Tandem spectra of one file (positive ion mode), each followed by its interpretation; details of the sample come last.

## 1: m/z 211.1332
211.133, 17 "precursor"
193.123, 15 "C12H17O2+"
175.112, 8 "C12H15O+"
170.081, 6
155.070, 8 "C8H11O3+"
151.112, 27 "C10H15O+"
150.063, 10
149.060, 100 "C9H9O2+"
147.117, 13 "C11H15+"
133.101, 50 "C10H13+"
109.065, 6 "C7H9O+"
105.070, 14 "C8H9+"
105.034, 60 "C7H5O+"
95.049, 7 "C6H7O+"
93.070, 8 "C7H9+"
91.054, 8 "C7H7+"
81.070, 6 "C6H9+"
69.070, 7 "C5H9+"
Annotation?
Ion formula C12H19O3+; adduct and structure open. Retention time: 132 s.

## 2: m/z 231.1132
231.113, 18 "precursor"
215.090, 5
214.086, 32 "C13H12NO2+"
189.074, 5
188.071, 33 "C11H10NO2+"
186.149, 3
185.107, 3 "C12H13N2+"
168.081, 19 "C12H10N+"
159.100, 12
158.097, 100 "C11H12N+"
157.089, 3
154.065, 6 "C11H8N+"
146.060, 11 "C9H8NO+"
144.081, 7 "C10H10N+"
130.065, 19 "C9H8N+ indolylmethyl (quinolinium)"
102.055, 3 "C4H8NO2+"
100.051, 3
74.024, 6 "C2H4NO2+"
What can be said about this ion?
C13H14N2O2, seen as [M+H]+. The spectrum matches Tetrahydroharman-3-carboxylic acid, CC1NC(C(=O)O)Cc2c1[nH]c1ccccc21 (MSI level 2). Compound class: Harmala alkaloids. Retention time: 133 s.

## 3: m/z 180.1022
180.102, 94 "precursor"
158.973, 9
150.092, 12 "C9H12NO+"
140.962, 17
139.963, 12
135.081, 8 "C9H11O+"
129.979, 11
120.081, 8 "C8H10N+"
112.967, 33
111.969, 58
105.034, 9 "C7H5O+"
101.060, 51 "C5H9O2+"
96.972, 7
94.065, 9 "C6H8N+"
83.049, 10 "C5H7O+"
80.050, 100 "C5H6N+"
70.942, 7
55.055, 26 "C4H7+"
Annotation?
Ion formula C10H14NO2+; adduct and structure open. Retention time: 133 s.
Possible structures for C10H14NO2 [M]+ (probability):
carboxybutylpyridinium, O=C(O)CCCC[n+]1ccccc1 (0.16)
not listed (0.84)

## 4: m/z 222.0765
222.077, 8 "precursor"
182.081, 8
178.123, 20
177.074, 12
176.071, 100 "C10H10NO2+"
165.055, 6 "C9H9O3+"
164.071, 23 "C9H10NO2+"
158.060, 16 "C10H8NO+"
148.076, 19 "C9H10NO+"
141.959, 9
135.044, 6 "C8H7O2+"
130.065, 48 "C9H8N+"
122.060, 7 "C7H8NO+"
119.049, 21 "C8H7O+"
113.964, 8
101.060, 6 "C5H9O2+"
91.054, 9 "C7H7+"
58.066, 19 "C3H8N+"
Best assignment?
C11H12NO4+; most likely C11H11NO4 as [M+H]+. No structure assigned. Retention time: 133 s.

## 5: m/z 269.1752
269.175, 100 "precursor"
251.164, 35 "C15H23O3+"
233.154, 52 "C15H21O2+"
215.143, 21 "C15H19O+"
205.159, 15 "C14H21O+"
193.123, 20 "C12H17O2+"
191.143, 28 "C13H19O+"
187.148, 16 "C14H19+"
179.107, 25 "C11H15O2+"
175.112, 16 "C12H15O+"
173.133, 20 "C13H17+"
151.112, 24 "C10H15O+"
135.081, 29 "C9H11O+"
133.101, 26 "C10H13+"
107.086, 22 "C8H11+"
95.086, 22 "C7H11+"
93.070, 23 "C7H9+"
81.070, 22 "C6H9+"
Which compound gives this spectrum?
Ion formula C15H25O4+; adduct and structure open. Retention time: 133 s.

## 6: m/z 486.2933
302.171, 20 "C13H24N3O5+"
284.161, 8 "C13H22N3O4+"
272.160, 3
216.143, 10
215.139, 100 "C10H19N2O3+"
185.129, 11 "C9H17N2O2+"
185.092, 16 "C8H13N2O3+"
167.118, 3
157.134, 9 "C8H17N2O+"
157.097, 21 "C7H13N2O2+"
130.086, 4
129.102, 3
116.071, 5 "C5H10NO2+"
86.097, 23 "C5H12N+"
84.081, 6 "C5H10N+"
74.060, 5 "C3H8NO+"
72.081, 9 "C4H10N+"
70.065, 61 "C4H8N+"
Annotation?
C22H40N5O7+; most likely C22H39N5O7 as [M+H]+. No structure assigned. Class: Polypeptides. Retention time: 134 s.
Possible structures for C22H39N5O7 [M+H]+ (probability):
CC(C)CC(NC(=O)C(C)N)C(=O)NC(CO)C(=O)N1CCCC1C(=O)NC(C(=O)O)C(C)C (in silico) (0.06)
CC(C)CC(N)C(=O)NC(C)C(=O)NC(CO)C(=O)N1CCCC1C(=O)NC(C(=O)O)C(C)C (in silico) (0.06)
not listed (0.88)

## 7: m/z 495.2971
495.297, 100 "precursor"
466.271, 21 "C27H36N3O4+"
452.254, 14 "C26H34N3O4+"
271.097, 21 "C16H15O4+"
253.086, 17 "C16H13O3+"
225.091, 22 "C15H13O2+"
213.091, 14 "C14H13O2+"
169.134, 10 "C9H17N2O+"
155.118, 56 "C8H15N2O+"
129.139, 21 "C7H17N2+"
113.071, 12 "C5H9N2O+"
112.112, 83 "C7H14N+"
100.076, 77 "C5H10NO+"
98.097, 30 "C6H12N+"
84.081, 55 "C5H10N+"
72.081, 10 "C4H10N+"
58.066, 12 "C3H8N+"
56.050, 17 "C3H6N+"
Best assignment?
C28H39N4O4+; most likely C28H38N4O4 as [M+H]+. No structure assigned. Class: Macrolactams. Retention time: 136 s.
Possible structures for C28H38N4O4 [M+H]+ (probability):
O=C1CC2NCCCNCCCCN(CCCN1)C(=O)CCc1ccc(O)c(c1)Oc1ccc2cc1 (in silico) (0.17)
O=C1CC2NCCCNCCCCN(CCCN1)C(=O)C(Cc1ccc(O)cc1)c1cc2ccc1O (in silico) (0.03)
not listed (0.80)

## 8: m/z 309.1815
309.181, 100 "precursor"
250.144, 4 "C14H20NO3+"
209.129, 15 "C11H17N2O2+"
179.163, 7
178.159, 3 "C12H20N+"
137.060, 11 "C8H9O2+"
134.060, 8 "C8H8NO+"
131.118, 31 "C6H15N2O+"
130.086, 3 "C6H12NO2+"
118.086, 3 "C5H12NO2+"
116.071, 3 "C5H10NO2+"
114.092, 29 "C6H12NO+"
101.060, 4 "C5H9O2+"
96.045, 10 "C5H6NO+"
85.084, 3
84.081, 9 "C5H10N+"
72.081, 14 "C4H10N+"
55.055, 4 "C4H7+"
Identity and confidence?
C16H25N2O4+; most likely C16H24N2O4 as [M+H]+. No structure assigned. Retention time: 137 s.
Possible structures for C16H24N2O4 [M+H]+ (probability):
COc1cc(CCC(=O)NCCCCNC(C)=O)ccc1O (in silico) (0.13)
not listed (0.87)

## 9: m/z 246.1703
211.133, 22 "C12H19O3+"
194.126, 8
193.122, 58 "C12H17O2+"
176.115, 5
175.112, 28 "C12H15O+"
151.112, 13 "C10H15O+"
149.133, 6 "C11H17+"
149.096, 6 "C10H13O+"
147.117, 22 "C11H15+"
134.105, 11
133.101, 100 "C10H13+"
131.086, 14 "C10H11+"
107.086, 5 "C8H11+"
105.070, 7 "C8H9+"
91.054, 16 "C7H7+"
81.070, 6 "C6H9+"
71.050, 27 "C4H7O+"
67.055, 9 "C5H7+"
Identity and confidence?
Ion formula C12H24NO4+; adduct and structure open. Retention time: 139 s.

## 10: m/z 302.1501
302.150, 6 "precursor"
286.127, 9
285.124, 51 "C16H17N2O3+"
257.129, 5 "C15H17N2O2+"
172.076, 6
171.076, 6
171.064, 4
170.060, 26 "C11H8NO+"
160.095, 11
159.092, 100 "C10H11N2+"
144.081, 17 "C10H10N+"
132.081, 22 "C9H10N+"
130.065, 13
125.071, 3
116.071, 23
114.055, 21
86.097, 4
70.066, 26
Annotation?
Level 3: C16H19N3O3 | [M+H]+ | trp-pro or isomer | NC(Cc1c[nH]c2ccccc12)C(=O)N1CCCC1C(=O)O. (Carboxylic acids and derivatives). Retention time: 141 s.

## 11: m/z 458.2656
458.265, 37 "precursor"
277.191, 7 "C16H25N2O2+"
276.208, 6 "C16H26N3O+"
236.128, 7 "C13H18NO3+"
223.116, 8
222.113, 61 "C12H16NO3+"
221.129, 12 "C12H17N2O2+"
207.121, 14
206.118, 100 "C12H16NO2+"
205.134, 18 "C12H17N2O+"
165.055, 8 "C9H9O3+"
149.060, 7 "C9H9O2+"
123.044, 7 "C7H7O2+"
112.112, 6 "C7H14N+"
107.049, 16 "C7H7O+"
86.097, 6 "C5H12N+"
72.081, 92 "C4H10N+"
70.065, 6 "C4H8N+"
What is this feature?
C25H36N3O5+; most likely C25H35N3O5 as [M+H]+. No structure assigned. Class: Phenols. Retention time: 142 s.
Possible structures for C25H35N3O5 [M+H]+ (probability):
NCCCCN(CCCNC(=O)CCc1ccc(O)cc1)C(=O)CCc1ccc(O)c(O)c1 (in silico) (0.10)
NCCCCN(CCCNC(=O)CCc1ccc(O)c(O)c1)C(=O)CCc1ccc(O)cc1 (in silico) (0.06)
not listed (0.84)

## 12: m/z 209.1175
209.117, 37 "precursor"
191.107, 31 "C12H15O2+"
163.112, 24 "C11H15O+"
153.055, 10 "C8H9O3+"
149.096, 70 "C10H13O+"
149.060, 52 "C9H9O2+"
145.101, 37 "C11H13+"
132.089, 10
131.086, 100 "C10H11+"
121.101, 20
121.065, 22 "C8H9O+"
107.086, 27 "C8H11+"
105.070, 14 "C8H9+"
105.034, 28 "C7H5O+"
93.070, 19 "C7H9+"
79.054, 14 "C6H7+"
71.050, 15 "C4H7O+"
69.070, 8 "C5H9+"
Annotation?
Ion formula C12H17O3+; adduct and structure open. Retention time: 143 s.

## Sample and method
Species: Mus musculus
Instrument: Q Exactive
Material: feces
Method: C18 positive mode DDA Q Exactive
Project: Maternal Infant Mouse Antibiotics
